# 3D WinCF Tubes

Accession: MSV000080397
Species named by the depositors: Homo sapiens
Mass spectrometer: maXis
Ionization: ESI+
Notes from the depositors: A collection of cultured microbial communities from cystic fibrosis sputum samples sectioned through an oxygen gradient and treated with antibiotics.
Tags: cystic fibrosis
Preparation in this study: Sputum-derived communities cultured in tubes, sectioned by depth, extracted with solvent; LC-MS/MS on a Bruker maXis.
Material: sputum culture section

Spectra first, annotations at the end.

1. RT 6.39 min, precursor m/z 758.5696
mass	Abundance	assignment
107.939	9
124.994	16
149.023	11	C8H5O3+
150.115	6
184.071	100
184.100	9
185.072	18
186.073	12
251.171	10
274.121	9
276.959	9
280.940	9
298.991	7
328.202	7
335.259	7	C21H35O3+
347.256	8	C22H35O3+
399.763	10
415.236	9	C25H36O3P+
416.769	7
437.183	9
437.219	11
438.209	8
454.819	8
459.009	8
464.781	9
474.206	9
503.145	8
504.323	7
505.341	7
553.817	7
593.221	7
598.155	10
633.238	6
648.993	9
755.056	7
756.548	8
2. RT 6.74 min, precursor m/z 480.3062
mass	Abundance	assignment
79.050	11
81.063	9
83.080	16
93.065	8
95.080	17
97.100	10	C7H13+
98.101	9
104.103	9
107.079	12
109.101	9	C8H13+
110.102	11
111.112	8
113.090	9
120.960	7
121.097	19
123.117	10	C9H15+
124.999	8
135.116	8	C10H15+
137.136	8
138.045	8
139.080	11
149.129	7
151.159	9
165.157	9
181.028	7
208.089	10
209.186	8
217.054	7
265.248	11
295.184	8
308.290	8
309.312	7	C21H41O+
339.285	100	C21H39O3+
340.295	17
340.341	7
376.992	9
3. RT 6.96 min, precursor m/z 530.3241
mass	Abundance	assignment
93.063	13
95.082	13
104.103	22
131.066	13
131.088	13
136.929	13
142.024	13
147.079	14	C10H11O+
157.060	14
173.017	13
184.070	57
186.076	13
195.104	15
208.170	15	C13H22NO+
216.062	15	C5H15NO6P+
221.135	13
234.742	15
279.130	13
291.168	13
327.303	23	C24H39+
329.165	14
339.288	20	C21H39O3+
364.791	14
376.246	15	C22H34NO4+
389.303	48	C25H41O3+
396.281	14
399.290	17	C26H39O3+
409.106	14
416.932	14
470.249	16
485.268	44	C25H42O7P+ (C2H7N lost)
509.246	13
522.357	100
523.289	25
523.354	35
524.360	15
4. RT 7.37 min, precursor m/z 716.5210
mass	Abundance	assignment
81.063	12
83.080	11
95.082	11
107.078	11
109.101	13	C8H13+
133.088	13
135.114	11
140.163	10
150.022	13
151.147	10	C11H19+
184.070	45
191.178	14	C14H23+
239.234	11	C16H31O+
263.228	22
263.287	14
264.262	12
265.245	14
309.046	11
309.301	10
313.277	12
341.292	12
416.262	11
436.320	12	C22H47NO5P+
437.200	20
455.340	11
456.337	10
459.214	11
460.203	12
508.215	12
543.119	12
575.505	100	C37H67O4+
576.508	78	C33H71NO4P+
577.515	37	C37H69O4+
578.520	36
630.430	10
679.393	12
5. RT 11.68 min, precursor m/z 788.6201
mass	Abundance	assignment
57.916	6
98.982	6
104.105	7
133.086	5
150.945	6
164.008	7
164.989	6
175.135	8
184.072	100
185.075	7
186.090	9	C12H12NO+
212.105	7
222.199	7
284.703	6
309.335	7
327.182	6
379.229	5
380.116	6
464.227	5
504.245	6
520.390	9
524.357	5
553.877	6
564.109	6
606.546	5	C38H72NO4+
627.555	7
648.622	5
649.531	10
650.523	6
747.569	5
748.501	6
785.580	10
786.608	10
786.675	7
787.116	8
788.611	15	C44H87NO8P+ precursor
6. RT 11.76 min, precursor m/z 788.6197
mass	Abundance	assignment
86.090	5
100.096	5
128.153	7
131.078	6
132.822	7
136.084	5
138.102	7
161.077	7
164.009	7	C4H7NO4P+
167.972	6
172.143	6
184.072	100
185.073	10
186.071	7
205.147	7
213.107	7
214.022	6
243.224	5
297.104	5
334.198	4	C19H28NO4+
345.201	6	C14H34O7P+
363.048	5
416.187	5
482.395	5	C25H57NO5P+
565.236	5
601.391	5
606.565	7
620.534	5
627.551	7
627.586	7
628.562	5	C41H74NO3+
649.516	9	C36H74O7P+
651.528	9
716.231	7
719.165	4
747.489	13
7. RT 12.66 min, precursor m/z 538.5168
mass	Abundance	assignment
71.938	3
97.099	5
102.084	3
109.094	3
114.014	4
121.100	3
125.110	4
128.141	4
132.979	4
147.011	4
166.906	3
175.036	3
176.057	3
211.200	3
233.023	4
239.246	3
249.027	4
252.266	9	C17H34N+
253.270	3
254.243	4
256.266	5
257.262	3
259.090	3
264.266	100	C18H34N+
264.321	5
265.267	22
281.295	3
282.275	25
284.276	3
298.066	3
400.995	4
455.930	3
480.259	3
491.529	4
495.446	3
521.516	3
8. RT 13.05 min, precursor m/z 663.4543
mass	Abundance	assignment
107.966	3
218.918	4
264.267	4
275.097	3
279.171	4
344.761	3
357.948	3
383.137	10	C22H24O4P+
391.850	3
437.404	3
439.203	34	C26H32O4P+
440.203	12
440.262	3
441.201	3
488.363	3
495.147	3
495.265	100	C30H40O4P+
495.344	7
496.271	25
496.359	5
497.269	5
503.307	3
506.331	3
551.327	69	C34H48O4P+
551.445	3
552.331	35
552.500	3
553.334	8
554.333	4
607.392	25	C38H56O4P+ (C4H8 lost)
608.395	15
608.475	4
609.401	4
660.625	4
661.753	3
663.453	20	C42H64O4P+ precursor

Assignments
1 (758.5696): PC 34:2, C42H80NO8P, [M+H]+; phosphatidylcholine by its class-specific fragments. Sum composition; the individual chains are not resolved.
2 (480.3062): Lipid: LPE 18:1 (C23H46NO7P, [M+H]+).
3 (530.3241): The ion is best explained as C27H49NO7P+.
4 (716.5210): Composition C39H75NO8P+; not identified further. Class: Glycerophospholipids. (p = 0.99)
5 (788.6201): Lipid: PC 36:1 (C44H86NO8P, [M+H]+). Only the total of carbons and double bonds is known.
6 (788.6197): Level 3: PC 36:1 | C44H86NO8P | [M+H]+. Only the total of carbons and double bonds is known.
7 (538.5168): Head-group and chain ions give ceramide: Cer 18:1;O2/16:0, C34H67NO3, [M+H]+. Double-bond positions are not determined.
8 (663.4543): Formula C42H63O4P, ion [M+H]+. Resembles Tris(2,4-di-tert-butylphenyl)phosphate (CC(C)(C)c1ccc(OP(=O)(Oc2ccc(C(C)(C)C)cc2C(C)(C)C)Oc2ccc(C(C)(C)C)cc2C(C)(C)C)c(C(C)(C)C)c1) but not peak for peak; possibly an isomer. Compound class: Organic acids and derivatives > Organic phosphoric acids and derivatives.
